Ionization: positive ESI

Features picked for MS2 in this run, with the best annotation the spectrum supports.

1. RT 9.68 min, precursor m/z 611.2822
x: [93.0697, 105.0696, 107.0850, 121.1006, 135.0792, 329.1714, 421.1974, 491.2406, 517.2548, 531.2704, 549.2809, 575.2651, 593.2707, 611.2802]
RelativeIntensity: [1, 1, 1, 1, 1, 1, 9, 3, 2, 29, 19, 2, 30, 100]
label: [null, null, null, null, null, null, "C24H30NaO5+", null, "C30H38NaO6+", "C31H40NaO6+", "C31H42NaO7+", null, "C32H42NaO9+", "C32H44NaO10+ precursor"]
Annotation: Likely formula C32H44O10 ([M+Na]+, ion C32H44NaO10+).

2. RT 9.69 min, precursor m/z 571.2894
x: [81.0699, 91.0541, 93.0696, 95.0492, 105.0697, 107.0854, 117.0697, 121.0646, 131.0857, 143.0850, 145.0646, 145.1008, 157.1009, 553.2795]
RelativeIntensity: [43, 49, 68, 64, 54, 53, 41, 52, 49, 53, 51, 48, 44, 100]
label: ["C6H9+", "C7H7+", "C7H9+", "C6H7O+", "C8H9+", "C8H11+", "C9H9+", "C8H9O+", "C10H11+", "C11H11+", "C10H9O+", null, "C12H13+", "C32H41O8+"]
Annotation: Composition C32H43O9+; not identified further.

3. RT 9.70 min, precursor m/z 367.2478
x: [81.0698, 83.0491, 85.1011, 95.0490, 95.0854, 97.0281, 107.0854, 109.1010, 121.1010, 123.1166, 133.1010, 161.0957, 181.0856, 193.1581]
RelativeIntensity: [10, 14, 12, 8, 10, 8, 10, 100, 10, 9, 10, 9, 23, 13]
label: ["C6H9+", "C5H7O+", "C6H13+", "C6H7O+", "C7H11+", "C5H5O2+", "C8H11+", "C8H13+", null, "C9H15+", null, "C11H13O+", "C10H13O3+", "C13H21O+"]
Annotation: Composition C21H35O5+; not identified further.

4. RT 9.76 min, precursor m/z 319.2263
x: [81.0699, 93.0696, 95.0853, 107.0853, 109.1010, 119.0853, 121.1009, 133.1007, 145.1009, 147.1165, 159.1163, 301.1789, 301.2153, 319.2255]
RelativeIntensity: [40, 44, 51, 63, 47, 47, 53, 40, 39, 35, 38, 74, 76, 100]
label: ["C6H9+", "C7H9+", "C7H11+", "C8H11+", "C8H13+", "C9H11+", null, null, null, "C11H15+", "C12H15+", null, "C20H29O2+", "C20H31O3+ precursor"]
Annotation: Composition C20H31O3+; not identified further.

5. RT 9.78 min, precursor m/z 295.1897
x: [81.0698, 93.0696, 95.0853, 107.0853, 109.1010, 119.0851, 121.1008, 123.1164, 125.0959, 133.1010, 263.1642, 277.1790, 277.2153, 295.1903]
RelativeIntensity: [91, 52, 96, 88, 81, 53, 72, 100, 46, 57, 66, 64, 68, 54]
label: ["C6H9+", "C7H9+", "C7H11+", "C8H11+", "C8H13+", "C9H11+", null, "C9H15+", "C8H13O+", null, "C16H23O3+", "C17H25O3+", null, "C17H27O4+ precursor"]
Annotation: Composition C17H27O4+; not identified further.

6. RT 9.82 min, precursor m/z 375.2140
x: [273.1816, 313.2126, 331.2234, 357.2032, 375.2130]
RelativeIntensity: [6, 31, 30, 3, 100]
label: ["C16H26NaO2+", "C19H30NaO2+", "C19H32NaO3+", "C20H30NaO4+", "C20H32NaO5+ precursor"]
Annotation: Likely formula C20H32O5 ([M+Na]+, ion C20H32NaO5+).
Ranked candidates for C20H32O5 [M+Na]+: Neorustmicin D, CCC1OC(=O)C(C)C(O)C(=O)CC(C)=CC(C)C(O)C(C)=CC1C 0.16; Narbonolide, CCC1OC(=O)C(C)C(=O)C(C)C(O)C(C)CC(C)C(=O)C=CC1C 0.08; Neorustmicin C, CCC1OC(=O)C(C)C(O)C(C)=CC(=O)CC(C)C(O)C(C)=CC1C 0.07; something else 0.69

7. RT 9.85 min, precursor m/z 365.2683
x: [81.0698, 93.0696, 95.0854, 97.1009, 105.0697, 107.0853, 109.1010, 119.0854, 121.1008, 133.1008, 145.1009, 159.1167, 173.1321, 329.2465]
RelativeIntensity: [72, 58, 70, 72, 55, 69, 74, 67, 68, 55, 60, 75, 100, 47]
label: ["C6H9+", "C7H9+", "C7H11+", null, "C8H9+", "C8H11+", "C8H13+", "C9H11+", null, null, null, "C12H15+", "C13H17+", "C22H33O2+"]
Annotation: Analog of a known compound (CC(CCC(=O)O)C1CCC2C3CC(=O)C4CC(O)CCC4(C)C3CCC12C); mass difference -26.0157, -C2H2. So [M+H]+ of C22H36O4. The link is tentative.

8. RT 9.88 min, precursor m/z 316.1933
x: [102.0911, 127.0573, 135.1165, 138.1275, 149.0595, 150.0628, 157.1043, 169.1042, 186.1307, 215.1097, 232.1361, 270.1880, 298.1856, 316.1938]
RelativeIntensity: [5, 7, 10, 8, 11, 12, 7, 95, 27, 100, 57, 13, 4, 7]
label: ["C5H12NO+", "C7H11S+", "C10H15+", "C9H16N+", "C9H9O2+", null, "C9H17S+", "C10H17S+", "C10H20NS+", "C11H19O2S+", "C11H22NO2S+", "C15H28NOS+", null, "C16H30NO3S+ precursor"]
Annotation: Likely formula C16H29NO3S ([M+H]+, ion C16H30NO3S+).

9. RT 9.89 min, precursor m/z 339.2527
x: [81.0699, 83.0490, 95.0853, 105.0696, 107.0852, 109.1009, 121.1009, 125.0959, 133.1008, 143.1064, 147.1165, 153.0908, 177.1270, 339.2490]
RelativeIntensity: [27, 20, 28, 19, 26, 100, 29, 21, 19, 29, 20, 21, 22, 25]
label: ["C6H9+", "C5H7O+", "C7H11+", "C8H9+", "C8H11+", "C8H13+", null, "C8H13O+", null, "C8H15O2+", "C11H15+", "C9H13O2+", "C12H17O+", "C20H35O4+ precursor"]
Annotation: Composition C20H35O4+; not identified further.

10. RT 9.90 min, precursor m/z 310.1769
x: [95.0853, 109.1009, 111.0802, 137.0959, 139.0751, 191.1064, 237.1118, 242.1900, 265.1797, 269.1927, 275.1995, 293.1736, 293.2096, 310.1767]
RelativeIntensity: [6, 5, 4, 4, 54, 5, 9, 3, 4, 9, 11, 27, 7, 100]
label: ["C7H11+", "C8H13+", "C7H11O+", "C9H13O+", "C8H11O2+", "C12H15O2+", "C14H16NNaO+•", "C17H24N+", null, null, null, "C18H24NNaO+•", null, "C18H25NNaO2+ precursor"]
Annotation: Composition C18H25NNaO2+; not identified further. Another ion of the same compound would help confirm this.

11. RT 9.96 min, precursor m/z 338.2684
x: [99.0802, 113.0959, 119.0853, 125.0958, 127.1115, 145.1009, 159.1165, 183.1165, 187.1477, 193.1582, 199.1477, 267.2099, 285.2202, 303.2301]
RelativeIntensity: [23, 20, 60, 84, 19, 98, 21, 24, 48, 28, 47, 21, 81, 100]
label: ["C6H11O+", "C7H13O+", "C9H11+", "C8H13O+", "C8H15O+", null, "C12H15+", "C14H15+", null, "C13H21O+", null, "C20H27+", "C20H29O+", "C20H31O2+"]
Annotation: Likely formula C20H32O3 ([M+NH4]+, ion C20H36NO3+).

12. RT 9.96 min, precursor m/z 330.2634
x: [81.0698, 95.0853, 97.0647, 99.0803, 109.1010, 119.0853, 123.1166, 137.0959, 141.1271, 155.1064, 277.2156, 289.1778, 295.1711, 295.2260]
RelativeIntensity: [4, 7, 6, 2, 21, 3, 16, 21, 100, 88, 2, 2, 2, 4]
label: ["C6H9+", "C7H11+", "C6H9O+", null, "C8H13+", null, "C9H15+", "C9H13O+", "C9H17O+", "C9H15O2+", null, null, null, "C18H31O3+"]
Annotation: Likely formula C18H32O4 ([M+NH4]+, ion C18H36NO4+).

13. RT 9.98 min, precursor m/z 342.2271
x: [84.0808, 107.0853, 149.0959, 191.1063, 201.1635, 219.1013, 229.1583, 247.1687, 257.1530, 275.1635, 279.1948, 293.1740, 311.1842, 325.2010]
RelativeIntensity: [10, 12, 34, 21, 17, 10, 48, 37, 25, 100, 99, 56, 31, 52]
label: [null, "C8H11+", "C10H13O+", null, "C15H21+", null, "C16H21O+", "C16H23O2+", "C17H21O2+", "C17H23O3+", "C17H27O3+", "C17H25O4+", "C17H27O5+", "C18H29O5+"]
Annotation: Composition C18H32NO5+; not identified further.

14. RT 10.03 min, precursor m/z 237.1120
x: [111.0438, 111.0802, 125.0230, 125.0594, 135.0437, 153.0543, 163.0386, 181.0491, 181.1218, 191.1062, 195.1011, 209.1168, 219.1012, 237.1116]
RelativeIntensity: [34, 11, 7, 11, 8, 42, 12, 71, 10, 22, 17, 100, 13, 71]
label: ["C6H7O2+", "C7H11O+", "C6H5O3+", "C7H9O2+", "C8H7O2+", "C8H9O3+", "C9H7O3+", "C9H9O4+", "C11H17O2+", "C12H15O2+", "C11H15O3+", "C12H17O3+", "C13H15O3+", "C13H17O4+ precursor"]
Annotation: Composition C13H17O4+; not identified further.

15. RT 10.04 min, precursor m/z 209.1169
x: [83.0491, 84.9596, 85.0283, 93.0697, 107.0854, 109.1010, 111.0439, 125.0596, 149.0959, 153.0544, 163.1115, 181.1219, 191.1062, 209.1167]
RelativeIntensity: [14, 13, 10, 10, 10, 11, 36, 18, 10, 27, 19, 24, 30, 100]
label: ["C5H7O+", null, "C4H5O2+", "C7H9+", "C8H11+", "C8H13+", "C6H7O2+", "C7H9O2+", "C10H13O+", "C8H9O3+", "C11H15O+", "C11H17O2+", "C12H15O2+", "C12H17O3+ precursor"]
Annotation: Composition C12H17O3+; not identified further.

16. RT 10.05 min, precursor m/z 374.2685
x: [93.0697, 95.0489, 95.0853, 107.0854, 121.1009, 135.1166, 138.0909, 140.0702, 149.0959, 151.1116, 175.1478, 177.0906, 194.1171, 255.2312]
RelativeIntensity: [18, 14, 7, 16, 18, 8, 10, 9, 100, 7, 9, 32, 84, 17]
label: ["C7H9+", "C6H7O+", "C7H11+", "C8H11+", null, "C10H15+", "C8H12NO+", "C7H10NO2+", "C10H13O+", "C10H15O+", "C13H19+", "C11H13O2+", "C11H16NO2+", "C16H31O2+"]
Annotation: Composition C23H36NO3+; not identified further.

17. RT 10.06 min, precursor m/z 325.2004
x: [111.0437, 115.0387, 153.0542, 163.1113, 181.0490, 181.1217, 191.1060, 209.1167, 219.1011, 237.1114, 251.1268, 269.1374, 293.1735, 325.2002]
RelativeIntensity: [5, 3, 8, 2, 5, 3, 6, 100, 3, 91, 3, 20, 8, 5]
label: ["C6H7O2+", null, "C8H9O3+", null, "C9H9O4+", null, "C12H15O2+", "C12H17O3+", null, "C13H17O4+", null, "C14H21O5+", "C17H25O4+", "C18H29O5+ precursor"]
Annotation: Best ion formula, uncertain: C18H29O5+.

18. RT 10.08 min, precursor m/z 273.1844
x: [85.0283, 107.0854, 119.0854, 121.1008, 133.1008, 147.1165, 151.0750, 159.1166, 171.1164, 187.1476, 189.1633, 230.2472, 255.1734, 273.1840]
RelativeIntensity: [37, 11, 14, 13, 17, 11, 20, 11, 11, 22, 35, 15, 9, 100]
label: ["C4H5O2+", "C8H11+", "C9H11+", null, null, "C11H15+", "C9H11O2+", "C12H15+", "C13H15+", "C14H19+", "C14H21+", null, "C18H23O+", "C18H25O2+ precursor"]
Annotation: Composition C18H25O2+; not identified further.

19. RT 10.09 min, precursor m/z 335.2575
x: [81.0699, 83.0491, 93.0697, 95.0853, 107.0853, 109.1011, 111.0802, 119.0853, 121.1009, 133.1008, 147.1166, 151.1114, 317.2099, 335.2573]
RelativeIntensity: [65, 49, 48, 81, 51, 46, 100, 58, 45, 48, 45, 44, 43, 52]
label: ["C6H9+", "C5H7O+", "C7H9+", "C7H11+", "C8H11+", "C8H13+", "C7H11O+", "C9H11+", null, null, "C11H15+", "C10H15O+", null, "C21H35O3+ precursor"]
Annotation: Composition C21H35O3+; not identified further. Possibly formed in the source.

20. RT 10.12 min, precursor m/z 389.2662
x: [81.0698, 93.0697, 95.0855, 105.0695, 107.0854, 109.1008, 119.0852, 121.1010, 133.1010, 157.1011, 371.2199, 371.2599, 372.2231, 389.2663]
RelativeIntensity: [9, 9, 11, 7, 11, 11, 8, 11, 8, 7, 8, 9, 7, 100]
label: ["C6H9+", "C7H9+", "C7H11+", "C8H9+", "C8H11+", "C8H13+", "C9H11+", null, null, "C12H13+", null, null, null, "C22H38NaO4+ precursor"]
Annotation: Composition C22H38NaO4+; not identified further. Another ion of the same compound would help confirm this.

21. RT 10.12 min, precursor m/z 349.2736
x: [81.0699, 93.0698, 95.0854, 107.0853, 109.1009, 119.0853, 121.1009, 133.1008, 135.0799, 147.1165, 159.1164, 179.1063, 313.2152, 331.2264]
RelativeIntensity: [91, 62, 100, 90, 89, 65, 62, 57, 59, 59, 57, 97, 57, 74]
label: ["C6H9+", "C7H9+", "C7H11+", "C8H11+", "C8H13+", "C9H11+", null, null, "C9H11O+", "C11H15+", "C12H15+", "C11H15O2+", null, null]
Annotation: Composition C22H37O3+; not identified further.

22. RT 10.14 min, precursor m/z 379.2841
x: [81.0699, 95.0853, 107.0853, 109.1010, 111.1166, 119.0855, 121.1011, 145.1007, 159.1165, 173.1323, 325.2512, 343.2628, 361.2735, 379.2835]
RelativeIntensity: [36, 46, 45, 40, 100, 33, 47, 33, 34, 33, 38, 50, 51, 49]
label: ["C6H9+", "C7H11+", "C8H11+", "C8H13+", "C8H15+", "C9H11+", null, null, "C12H15+", "C13H17+", "C23H33O+", "C23H35O2+", "C23H37O3+", "C23H39O4+ precursor"]
Annotation: Composition C23H39O4+; not identified further.

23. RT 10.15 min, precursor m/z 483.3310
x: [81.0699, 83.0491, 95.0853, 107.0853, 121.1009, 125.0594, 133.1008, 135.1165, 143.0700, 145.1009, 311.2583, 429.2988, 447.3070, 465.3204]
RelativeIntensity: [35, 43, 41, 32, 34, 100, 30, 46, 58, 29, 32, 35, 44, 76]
label: ["C6H9+", "C5H7O+", "C7H11+", "C8H11+", null, "C7H9O2+", null, "C10H15+", "C7H11O3+", null, "C19H35O3+", "C27H41O4+", null, "C27H45O6+"]
Annotation: Composition C27H47O7+; not identified further.

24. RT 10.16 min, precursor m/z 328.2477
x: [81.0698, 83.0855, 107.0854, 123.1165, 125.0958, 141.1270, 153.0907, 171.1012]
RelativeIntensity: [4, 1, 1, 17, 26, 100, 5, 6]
label: [null, null, null, "C9H15+", "C8H13O+", "C9H17O+", "C9H13O2+", "C9H15O3+"]
Annotation: Composition C18H34NO4+; not identified further.

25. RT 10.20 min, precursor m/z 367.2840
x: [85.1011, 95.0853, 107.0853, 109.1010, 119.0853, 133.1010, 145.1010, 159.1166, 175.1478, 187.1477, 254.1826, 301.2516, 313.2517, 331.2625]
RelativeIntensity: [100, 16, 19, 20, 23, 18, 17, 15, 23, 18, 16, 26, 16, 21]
label: ["C6H13+", "C7H11+", "C8H11+", "C8H13+", "C9H11+", null, null, "C12H15+", "C13H19+", "C14H19+", null, "C21H33O+", "C22H33O+", "C22H35O2+"]
Annotation: Composition C22H39O4+; not identified further.

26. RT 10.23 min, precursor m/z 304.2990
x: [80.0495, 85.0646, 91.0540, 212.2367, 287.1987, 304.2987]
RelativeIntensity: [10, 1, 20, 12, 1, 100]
label: ["C5H6N+", null, "C7H7+", "C14H30N+", null, "C21H38N+ precursor"]
Annotation: Composition C21H38N+; not identified further. Likely class: Benzene and substituted derivatives.

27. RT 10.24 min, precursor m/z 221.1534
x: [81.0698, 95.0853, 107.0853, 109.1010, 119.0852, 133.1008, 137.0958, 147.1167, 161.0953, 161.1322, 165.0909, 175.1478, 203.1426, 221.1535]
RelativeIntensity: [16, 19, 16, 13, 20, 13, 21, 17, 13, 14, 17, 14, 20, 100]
label: ["C6H9+", "C7H11+", "C8H11+", "C8H13+", "C9H11+", null, "C9H13O+", "C11H15+", "C11H13O+", "C12H17+", "C10H13O2+", "C13H19+", "C14H19O+", "C14H21O2+ precursor"]
Annotation: Composition C14H21O2+; not identified further.

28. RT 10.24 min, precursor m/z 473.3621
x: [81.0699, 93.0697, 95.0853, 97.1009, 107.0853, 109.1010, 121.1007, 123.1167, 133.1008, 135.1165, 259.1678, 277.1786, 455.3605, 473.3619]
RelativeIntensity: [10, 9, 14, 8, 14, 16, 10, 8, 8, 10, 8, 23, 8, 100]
label: ["C6H9+", "C7H9+", "C7H11+", "C7H13+", "C8H11+", "C8H13+", null, "C9H15+", null, "C10H15+", "C17H23O2+", "C17H25O3+", null, "C30H49O4+ precursor"]
Annotation: Composition C30H49O4+; not identified further.

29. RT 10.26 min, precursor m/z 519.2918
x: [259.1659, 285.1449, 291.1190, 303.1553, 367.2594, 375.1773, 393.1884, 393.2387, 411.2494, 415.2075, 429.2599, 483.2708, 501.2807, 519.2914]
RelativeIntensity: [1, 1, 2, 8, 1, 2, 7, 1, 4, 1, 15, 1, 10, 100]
label: ["C15H24NaO2+", "C16H22NaO3+", "C14H20NaO5+", "C16H24NaO4+", "C23H36NaO2+", "C19H28NaO6+", "C19H30NaO7+", null, "C24H36NaO4+", "C22H32NaO6+", "C24H38NaO5+", null, "C27H42NaO7+", "C27H44NaO8+ precursor"]
Annotation: Likely formula C27H44O8 ([M+Na]+, ion C27H44NaO8+).

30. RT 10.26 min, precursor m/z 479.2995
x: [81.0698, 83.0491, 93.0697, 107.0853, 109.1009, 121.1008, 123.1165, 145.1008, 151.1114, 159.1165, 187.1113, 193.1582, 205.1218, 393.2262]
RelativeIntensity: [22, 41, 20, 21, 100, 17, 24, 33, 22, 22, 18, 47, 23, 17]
label: ["C6H9+", "C5H7O+", "C7H9+", "C8H11+", "C8H13+", null, "C9H15+", null, "C10H15O+", "C12H15+", "C13H15O+", "C13H21O+", "C13H17O2+", "C22H33O6+"]
Annotation: Composition C27H43O7+; not identified further.
